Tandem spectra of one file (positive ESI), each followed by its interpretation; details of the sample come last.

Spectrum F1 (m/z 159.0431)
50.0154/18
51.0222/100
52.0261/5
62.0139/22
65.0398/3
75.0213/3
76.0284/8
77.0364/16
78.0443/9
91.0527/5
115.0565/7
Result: Composition C10H7O2+; not identified further. Estimated probability 1.00. Eluted at 1.9 min.
Peaks: 51.0222: C4H3+

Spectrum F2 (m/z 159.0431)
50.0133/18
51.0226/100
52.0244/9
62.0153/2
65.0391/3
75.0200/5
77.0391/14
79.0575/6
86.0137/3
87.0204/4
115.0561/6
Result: Composition C10H7O2+; not identified further. Estimated probability 1.00. Eluted at 1.9 min.
Peaks: 77.0391: C6H5+; 51.0226: C4H3+

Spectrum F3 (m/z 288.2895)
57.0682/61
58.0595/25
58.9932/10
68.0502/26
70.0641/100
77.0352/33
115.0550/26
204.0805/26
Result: Composition C17H38NO2+; not identified further. Likely class: Fatty Acyls. Estimated probability 0.99. Eluted at 2.1 min.
Peaks: 57.0682: C4H9+

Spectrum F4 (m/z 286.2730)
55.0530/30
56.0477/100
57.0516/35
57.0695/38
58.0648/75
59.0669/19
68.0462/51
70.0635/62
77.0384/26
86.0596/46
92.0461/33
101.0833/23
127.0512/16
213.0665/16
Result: Composition C17H36NO2+; not identified further. Estimated probability 1.00. Eluted at 2.1 min.
Peaks: 86.0596: C4H8NO+; 77.0384: C6H5+; 70.0635: C4H8N+; 58.0648: C3H8N+; 57.0695: C4H9+; 56.0477: C3H6N+; 55.0530: C4H7+

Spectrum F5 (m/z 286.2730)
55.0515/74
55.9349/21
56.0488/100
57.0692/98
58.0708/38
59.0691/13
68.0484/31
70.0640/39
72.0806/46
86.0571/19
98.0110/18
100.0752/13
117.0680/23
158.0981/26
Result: Composition C17H36NO2+; not identified further. Estimated probability 1.00. Eluted at 2.1 min.
Peaks: 100.0752: C5H10NO+; 72.0806: C4H10N+; 70.0640: C4H8N+; 68.0484: C4H6N+; 57.0692: C4H9+; 56.0488: C3H6N+

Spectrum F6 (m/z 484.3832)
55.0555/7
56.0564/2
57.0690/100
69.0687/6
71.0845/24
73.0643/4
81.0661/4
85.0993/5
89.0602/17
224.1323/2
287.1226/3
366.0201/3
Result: C24H54NO8+; most likely C24H50O8 as [M+NH4]+. No structure assigned. Likely class: Organooxygen compounds. Estimated probability 0.91. Eluted at 2.3 min.
Possible structures for C24H50O8 [M+NH4]+ (probability): CCCCCCCCCCOCCOCCOCCOCCOCCOCCOCCO: 0.50; CC(C)CCCCCCCOCCOCCOCCOCCOCCOCCOCCO: 0.05; CCCCCCCCOCCOCCOCCOCCOCCOCCOCCOCC: 0.04; not listed: 0.41
Peaks: 89.0602: C4H9O2+; 85.0993: C6H13+; 71.0845: C5H11+; 69.0687: C5H9+; 57.0690: C4H9+; 55.0555: C4H7+

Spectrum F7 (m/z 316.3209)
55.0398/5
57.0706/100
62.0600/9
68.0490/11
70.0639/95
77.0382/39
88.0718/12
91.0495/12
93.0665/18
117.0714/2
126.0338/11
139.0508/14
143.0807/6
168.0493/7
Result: Composition C19H42NO2+; not identified further. Likely class: Fatty Acyls. Estimated probability 1.00. Eluted at 2.4 min.
Peaks: 57.0706: C4H9+

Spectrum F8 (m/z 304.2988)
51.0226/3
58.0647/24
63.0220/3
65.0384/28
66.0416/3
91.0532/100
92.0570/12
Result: [M]+ of C21H38N: Benzododecinium, CCCCCCCCCCCC[N+](C)(C)Cc1ccccc1, or an isomer much like it. Likely class: Benzene and substituted derivatives. Estimated probability 0.90. Eluted at 2.5 min.
Possible structures for C21H38N [M]+ (probability): Benzododecinium, CCCCCCCCCCCC[N+](C)(C)Cc1ccccc1: 0.90; not listed: 0.10
Peaks: 91.0532: C7H7+; 65.0384: C5H5+; 58.0647: C3H8N+

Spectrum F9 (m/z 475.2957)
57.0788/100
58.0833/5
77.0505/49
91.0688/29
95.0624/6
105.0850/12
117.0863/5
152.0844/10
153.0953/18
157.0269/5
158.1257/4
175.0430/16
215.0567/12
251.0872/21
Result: No confident match or formula. Eluted at 2.5 min.

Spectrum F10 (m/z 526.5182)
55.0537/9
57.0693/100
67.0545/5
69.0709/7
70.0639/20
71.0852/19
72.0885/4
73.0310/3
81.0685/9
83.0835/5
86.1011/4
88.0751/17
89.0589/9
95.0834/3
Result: Composition C33H68NO3+; not identified further. Estimated probability 0.96. Eluted at 2.6 min.
Peaks: 81.0685: C6H9+; 71.0852: C5H11+; 69.0709: C5H9+; 67.0545: C5H7+; 57.0693: C4H9+; 55.0537: C4H7+

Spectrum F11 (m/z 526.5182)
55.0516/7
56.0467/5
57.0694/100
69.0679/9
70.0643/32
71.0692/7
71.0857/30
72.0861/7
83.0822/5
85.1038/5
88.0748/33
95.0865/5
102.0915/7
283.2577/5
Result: Composition C33H68NO3+; not identified further. Estimated probability 0.96. Eluted at 2.7 min.
Peaks: 95.0865: C7H11+; 71.0857: C5H11+; 57.0694: C4H9+

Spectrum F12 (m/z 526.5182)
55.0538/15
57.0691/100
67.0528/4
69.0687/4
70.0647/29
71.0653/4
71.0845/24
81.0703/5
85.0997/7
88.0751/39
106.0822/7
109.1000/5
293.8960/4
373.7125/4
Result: Composition C33H68NO3+; not identified further. Estimated probability 0.96. Eluted at 2.7 min.
Peaks: 109.1000: C8H13+; 85.0997: C6H13+; 81.0703: C6H9+; 71.0845: C5H11+; 69.0687: C5H9+; 57.0691: C4H9+; 55.0538: C4H7+

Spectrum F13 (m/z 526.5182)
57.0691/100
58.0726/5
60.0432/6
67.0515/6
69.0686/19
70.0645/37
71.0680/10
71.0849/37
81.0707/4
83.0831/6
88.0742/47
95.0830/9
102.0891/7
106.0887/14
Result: Composition C33H68NO3+; not identified further. Estimated probability 0.96. Eluted at 2.7 min.
Peaks: 71.0849: C5H11+; 69.0686: C5H9+; 57.0691: C4H9+

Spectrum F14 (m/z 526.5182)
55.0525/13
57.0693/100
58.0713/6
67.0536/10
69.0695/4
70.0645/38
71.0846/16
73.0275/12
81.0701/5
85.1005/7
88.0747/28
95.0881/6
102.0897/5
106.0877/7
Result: Composition C33H68NO3+; not identified further. Estimated probability 0.96. Eluted at 2.7 min.
Peaks: 85.1005: C6H13+; 81.0701: C6H9+; 73.0275: C3H5O2+; 71.0846: C5H11+; 69.0695: C5H9+; 67.0536: C5H7+; 57.0693: C4H9+; 55.0525: C4H7+

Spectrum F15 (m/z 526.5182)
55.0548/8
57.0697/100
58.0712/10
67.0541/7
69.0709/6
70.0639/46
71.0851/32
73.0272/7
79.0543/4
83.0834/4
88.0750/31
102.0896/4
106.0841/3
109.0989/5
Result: Composition C33H68NO3+; not identified further. Estimated probability 0.96. Eluted at 2.8 min.
Peaks: 73.0272: C3H5O2+; 71.0851: C5H11+; 69.0709: C5H9+; 67.0541: C5H7+; 57.0697: C4H9+; 55.0548: C4H7+

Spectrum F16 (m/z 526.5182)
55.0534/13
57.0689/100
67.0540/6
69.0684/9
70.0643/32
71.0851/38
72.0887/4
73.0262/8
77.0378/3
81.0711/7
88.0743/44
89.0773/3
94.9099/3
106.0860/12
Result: Composition C33H68NO3+; not identified further. Estimated probability 0.96. Eluted at 2.8 min.
Peaks: 81.0711: C6H9+; 71.0851: C5H11+; 69.0684: C5H9+; 67.0540: C5H7+; 57.0689: C4H9+; 55.0534: C4H7+

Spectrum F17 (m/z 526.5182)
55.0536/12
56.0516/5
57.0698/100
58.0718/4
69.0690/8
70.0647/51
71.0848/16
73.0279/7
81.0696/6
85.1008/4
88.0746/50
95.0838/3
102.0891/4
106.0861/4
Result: Composition C33H68NO3+; not identified further. Estimated probability 0.96. Eluted at 2.8 min.
Peaks: 85.1008: C6H13+; 81.0696: C6H9+; 73.0279: C3H5O2+; 71.0848: C5H11+; 69.0690: C5H9+; 57.0698: C4H9+; 55.0536: C4H7+

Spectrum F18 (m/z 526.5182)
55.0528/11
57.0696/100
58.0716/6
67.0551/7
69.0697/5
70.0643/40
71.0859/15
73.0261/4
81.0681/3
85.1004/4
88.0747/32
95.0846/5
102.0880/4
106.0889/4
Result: Composition C33H68NO3+; not identified further. Estimated probability 0.96. Eluted at 2.8 min.
Peaks: 95.0846: C7H11+; 85.1004: C6H13+; 71.0859: C5H11+; 69.0697: C5H9+; 67.0551: C5H7+; 57.0696: C4H9+; 55.0528: C4H7+

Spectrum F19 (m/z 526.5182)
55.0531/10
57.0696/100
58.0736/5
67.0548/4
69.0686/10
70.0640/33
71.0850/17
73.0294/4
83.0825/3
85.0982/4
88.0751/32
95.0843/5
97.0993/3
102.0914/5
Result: Composition C33H68NO3+; not identified further. Estimated probability 0.96. Eluted at 2.8 min.
Peaks: 95.0843: C7H11+; 73.0294: C3H5O2+; 71.0850: C5H11+; 69.0686: C5H9+; 57.0696: C4H9+; 55.0531: C4H7+

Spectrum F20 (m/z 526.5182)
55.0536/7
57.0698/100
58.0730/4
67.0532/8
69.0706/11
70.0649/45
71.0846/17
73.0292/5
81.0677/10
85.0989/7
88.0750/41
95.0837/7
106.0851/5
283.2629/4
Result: Composition C33H68NO3+; not identified further. Estimated probability 0.96. Eluted at 2.9 min.
Peaks: 95.0837: C7H11+; 73.0292: C3H5O2+; 71.0846: C5H11+; 69.0706: C5H9+; 67.0532: C5H7+; 57.0698: C4H9+; 55.0536: C4H7+

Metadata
Organism or sample type: Antarctic bacteria
MS platform: Agilent QTOF
This injection: medium: CGA
Study: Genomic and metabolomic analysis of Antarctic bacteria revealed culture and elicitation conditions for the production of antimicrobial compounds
Tags: Metabolome, Antarctic, Bacteria
Repository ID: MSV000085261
